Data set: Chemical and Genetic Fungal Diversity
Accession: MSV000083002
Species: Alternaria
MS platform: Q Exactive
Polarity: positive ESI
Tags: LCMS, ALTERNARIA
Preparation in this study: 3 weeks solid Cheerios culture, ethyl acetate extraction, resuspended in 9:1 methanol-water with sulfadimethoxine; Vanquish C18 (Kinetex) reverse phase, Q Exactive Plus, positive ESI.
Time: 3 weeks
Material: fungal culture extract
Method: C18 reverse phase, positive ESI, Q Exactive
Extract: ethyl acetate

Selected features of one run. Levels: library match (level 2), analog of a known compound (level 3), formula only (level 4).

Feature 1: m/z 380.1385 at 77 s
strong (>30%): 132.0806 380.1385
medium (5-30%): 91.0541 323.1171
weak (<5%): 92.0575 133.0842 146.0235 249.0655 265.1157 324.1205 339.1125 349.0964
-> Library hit: Benzomalvin B; C24H17N3O2; [M+H]+; c1ccccc1C=C1c2nc3ccccc3c(=O)n2-c2ccccc2C(=O)N1C. Belongs to Pyrimidodiazepines.
Peaks: 380.1385 C24H18N3O2+ precursor; 349.0964 C23H13N2O2+ loss of CH5N; 339.1125 C22H15N2O2+ loss of C2H3N; 323.1171 C22H15N2O+ loss of C2H3NO; 249.0655 C15H9N2O2+; 132.0806 C9H10N+; 91.0541 C7H7+ benzyl/tropylium

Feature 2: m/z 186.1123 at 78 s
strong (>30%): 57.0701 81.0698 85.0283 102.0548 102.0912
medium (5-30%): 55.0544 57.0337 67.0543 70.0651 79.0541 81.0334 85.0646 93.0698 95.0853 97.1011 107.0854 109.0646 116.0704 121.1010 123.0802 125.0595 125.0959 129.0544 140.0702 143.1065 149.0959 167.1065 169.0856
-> Likely formula C9H15NO3 ([M+H]+, ion C9H16NO3+). Estimated probability 0.80.
Candidates for C9H15NO3 [M+H]+, with the chance of each: 0.07 CC(=O)CC(=O)NC(=O)CC(C)C (in silico); 0.06 2-methyl-N-(3-oxobutanoyl)butanamide, CCC(C)C(=O)NC(=O)CC(C)=O; 0.04 N-(3-oxobutanoyl)pentanamide, CCCCC(=O)NC(=O)CC(C)=O; 0.83 not listed
Peaks: 169.0856 C9H13O3+ loss of NH3; 143.1065 C8H15O2+ loss of HNCO; 140.0702 C7H10NO2+ loss of C2H6O; 129.0544 C6H9O3+ loss of C3H7N; 125.0959 C8H13O+ loss of CH3NO2; 125.0595 C7H9O2+ loss of C2H7NO; 123.0802 C8H11O+ loss of CH5NO2; 116.0704 C5H10NO2+ loss of C4H6O; 109.0646 C7H9O+ loss of C2H7NO2; 107.0854 C8H11+ loss of CH5NO3; 102.0912 C5H12NO+ loss of C4H4O2; 102.0548 C4H8NO2+ loss of C5H8O; 97.1011 C7H13+ loss of C2H3NO3; 95.0853 C7H11+ loss of C2H5NO3; 93.0698 C7H9+ loss of C2H7NO3; 85.0646 C5H9O+; 85.0283 C4H5O2+; 81.0698 C6H9+; 81.0334 C5H5O+; 79.0541 C6H7+; 70.0651 C4H8N+; 67.0543 C5H7+; 57.0701 C4H9+; 57.0337 C3H5O+; 55.0544 C4H7+

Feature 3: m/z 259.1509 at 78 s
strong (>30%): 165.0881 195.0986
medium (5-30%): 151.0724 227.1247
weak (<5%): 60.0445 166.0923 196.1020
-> Likely formula C9H18N6O3 ([M+H]+, ion C9H19N6O3+). Likely class: Triazines. Estimated probability 0.97.
Candidates for C9H18N6O3 [M+H]+, with the chance of each: 0.45 COCNc1nc(NCOC)nc(NCOC)n1; 0.24 COCNc1nc(N)nc(N(COC)COC)n1; 0.31 not listed
Peaks: 227.1247 C8H15N6O2+ loss of CH4O; 195.0986 C7H11N6O+ loss of C2H8O2; 165.0881 C6H9N6+ loss of C3H10O3

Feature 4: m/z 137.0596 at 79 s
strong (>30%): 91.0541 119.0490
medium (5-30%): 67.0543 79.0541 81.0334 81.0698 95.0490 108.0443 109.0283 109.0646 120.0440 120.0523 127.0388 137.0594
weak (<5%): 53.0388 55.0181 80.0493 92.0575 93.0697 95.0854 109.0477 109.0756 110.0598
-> Ion formula C8H9O2+; adduct and structure open. Estimated probability 1.00.
Peaks: 137.0594 C8H9O2+ precursor; 119.0490 C8H7O+ loss of H2O; 109.0646 C7H9O+ loss of CO; 109.0283 C6H5O2+ loss of C2H4; 95.0490 C6H7O+ loss of C2H2O; 93.0697 C7H9+ loss of CO2; 91.0541 C7H7+ loss of CH2O2; 81.0698 C6H9+ loss of C2O2; 81.0334 C5H5O+ loss of C3H4O; 79.0541 C6H7+ loss of C2H2O2; 67.0543 C5H7+ loss of C3H2O2; 55.0181 C3H3O+ loss of C5H6O; 53.0388 C4H5+ loss of C4H4O2

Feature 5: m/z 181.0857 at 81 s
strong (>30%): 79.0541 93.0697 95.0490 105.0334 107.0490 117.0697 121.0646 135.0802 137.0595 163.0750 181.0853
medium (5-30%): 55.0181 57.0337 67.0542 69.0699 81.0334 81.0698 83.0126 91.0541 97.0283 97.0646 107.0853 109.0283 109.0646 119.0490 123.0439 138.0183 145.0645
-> Ion formula C10H13O3+; adduct and structure open. Estimated probability 1.00.
Peaks: 181.0853 C10H13O3+ precursor; 163.0750 C10H11O2+ loss of H2O; 145.0645 C10H9O+ loss of 2 H2O; 137.0595 C8H9O2+ loss of C2H4O; 135.0802 C9H11O+ loss of CH2O2; 123.0439 C7H7O2+ loss of C3H6O; 121.0646 C8H9O+ loss of C2H4O2; 119.0490 C8H7O+ loss of C2H6O2; 117.0697 C9H9+ loss of CH2O2 + H2O; 109.0646 C7H9O+ loss of C3H4O2; 109.0283 C6H5O2+ loss of C4H8O; 107.0853 C8H11+ loss of C2H2O3; 107.0490 C7H7O+ loss of C3H6O2; 105.0334 C7H5O+ loss of C3H8O2; 97.0646 C6H9O+ loss of C4H4O2; 97.0283 C5H5O2+ loss of C5H8O; 95.0490 C6H7O+ loss of C4H6O2; 93.0697 C7H9+ loss of C3H4O3; 91.0541 C7H7+ loss of C3H6O3; 83.0126 C4H3O2+ loss of C6H10O; 81.0698 C6H9+; 81.0334 C5H5O+; 79.0541 C6H7+; 69.0699 C5H9+; 67.0542 C5H7+; 57.0337 C3H5O+; 55.0181 C3H3O+

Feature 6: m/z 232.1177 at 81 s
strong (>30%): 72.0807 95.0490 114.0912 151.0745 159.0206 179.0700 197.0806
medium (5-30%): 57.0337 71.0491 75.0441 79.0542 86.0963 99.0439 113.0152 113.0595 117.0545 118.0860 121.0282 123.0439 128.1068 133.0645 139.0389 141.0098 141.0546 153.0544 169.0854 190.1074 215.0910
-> Ion formula C10H18NO5+; adduct and structure open. Estimated probability 1.00.
Peaks: 215.0910 C10H15O5+ loss of NH3; 197.0806 C10H13O4+ loss of H2O + NH3; 190.1074 C8H16NO4+ loss of C2H2O; 179.0700 C10H11O3+ loss of 2 H2O + NH3; 169.0854 C9H13O3+ loss of CH5NO2; 153.0544 C8H9O3+ loss of C2H9NO2; 151.0745 C9H11O2+ loss of CH7NO3; 141.0546 C7H9O3+ loss of C3H9NO2; 139.0389 C7H7O3+ loss of C3H11NO2; 133.0645 C9H9O+ loss of CH9NO4; 123.0439 C7H7O2+; 121.0282 C7H5O2+; 117.0545 C5H9O3+; 113.0595 C6H9O2+; 99.0439 C5H7O2+; 95.0490 C6H7O+; 79.0542 C6H7+; 75.0441 C3H7O2+; 71.0491 C4H7O+; 57.0337 C3H5O+

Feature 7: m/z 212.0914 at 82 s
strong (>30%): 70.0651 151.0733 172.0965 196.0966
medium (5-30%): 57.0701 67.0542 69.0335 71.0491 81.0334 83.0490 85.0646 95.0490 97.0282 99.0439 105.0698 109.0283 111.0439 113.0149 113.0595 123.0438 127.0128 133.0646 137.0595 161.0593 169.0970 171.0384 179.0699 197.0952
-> Ion formula C10H14NO4+; adduct and structure open. Estimated probability 0.93.
Peaks: 137.0595 C8H9O2+ loss of C2H5NO2; 133.0646 C9H9O+ loss of CH5NO3; 123.0438 C7H7O2+ loss of C3H7NO2; 113.0595 C6H9O2+ loss of C4H5NO2; 111.0439 C6H7O2+; 109.0283 C6H5O2+; 105.0698 C8H9+; 99.0439 C5H7O2+; 97.0282 C5H5O2+; 95.0490 C6H7O+; 85.0646 C5H9O+; 83.0490 C5H7O+; 81.0334 C5H5O+; 71.0491 C4H7O+; 70.0651 C4H8N+; 69.0335 C4H5O+; 67.0542 C5H7+; 57.0701 C4H9+

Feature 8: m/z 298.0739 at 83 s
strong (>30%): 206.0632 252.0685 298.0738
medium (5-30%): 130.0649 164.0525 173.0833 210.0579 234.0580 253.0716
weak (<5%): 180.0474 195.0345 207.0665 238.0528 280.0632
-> Ion formula C13H16NO5S+; adduct and structure open. Estimated probability 0.98.
Peaks: 298.0738 C13H16NO5S+ precursor; 252.0685 C12H14NO3S+ loss of CH2O2; 234.0580 C12H12NO2S+ loss of CH2O2 + H2O; 210.0579 C10H12NO2S+ loss of C3H4O3; 206.0632 C11H12NOS+ loss of C2H4O4; 164.0525 C9H10NS+; 130.0649 C9H8N+
